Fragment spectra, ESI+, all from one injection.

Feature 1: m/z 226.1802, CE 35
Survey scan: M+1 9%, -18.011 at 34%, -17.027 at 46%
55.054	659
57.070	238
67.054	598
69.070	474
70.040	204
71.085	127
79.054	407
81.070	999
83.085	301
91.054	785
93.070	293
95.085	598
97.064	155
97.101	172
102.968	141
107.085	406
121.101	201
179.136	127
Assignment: Composition C13H24NO2+; not identified further. (p = 1.00). tR 13.4 min.
Fragment ions: 55.054: C4H7+; 57.070: C4H9+; 67.054: C5H7+; 69.070: C5H9+; 71.085: C5H11+; 79.054: C6H7+; 81.070: C6H9+; 83.085: C6H11+; 91.054: C7H7+; 93.070: C7H9+; 95.085: C7H11+; 97.064: C6H9O+; 97.101: C7H13+; 107.085: C8H11+; 121.101: C9H13+

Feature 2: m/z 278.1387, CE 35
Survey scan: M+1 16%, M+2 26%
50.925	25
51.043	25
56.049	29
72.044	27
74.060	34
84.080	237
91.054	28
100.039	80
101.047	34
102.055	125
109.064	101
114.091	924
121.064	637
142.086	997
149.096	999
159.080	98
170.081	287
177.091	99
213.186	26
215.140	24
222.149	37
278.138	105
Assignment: C15H20NO4+; most likely C15H19NO4 as [M+H]+. No structure assigned. (p = 0.97). tR 13.4 min.
Fragment ions: 84.080: C5H10N+; 100.039: C4H6NO2+; 102.055: C4H8NO2+; 109.064: C7H9O+; 114.091: C6H12NO+; 121.064: C8H9O+; 142.086: C7H12NO2+; 149.096: C10H13O+; 159.080: C11H11O+; 170.081: C8H12NO3+; 177.091: C11H13O2+; 278.138: C15H20NO4+ (precursor)

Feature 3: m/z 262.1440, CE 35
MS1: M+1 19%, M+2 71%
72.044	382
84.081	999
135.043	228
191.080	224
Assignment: Composition C15H20NO3+; not identified further. (p = 0.90). tR 13.4 min.
Fragment ions: 72.044: C3H6NO+; 84.081: C5H10N+; 135.043: C8H7O2+

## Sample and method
Sample origin: Homo sapiens
MS platform: Thermo Orbitrap Fusion Lumos Tribrid
Sample metadata: material: bone marrow serum; method: HILIC positive; treatment: CD19 CAR T cell therapy; clinical group: leukemia, short-term responder to CD19 CAR T therapy; time: day 28 after CAR T infusion; sample source: Bone marrow serum
Dataset: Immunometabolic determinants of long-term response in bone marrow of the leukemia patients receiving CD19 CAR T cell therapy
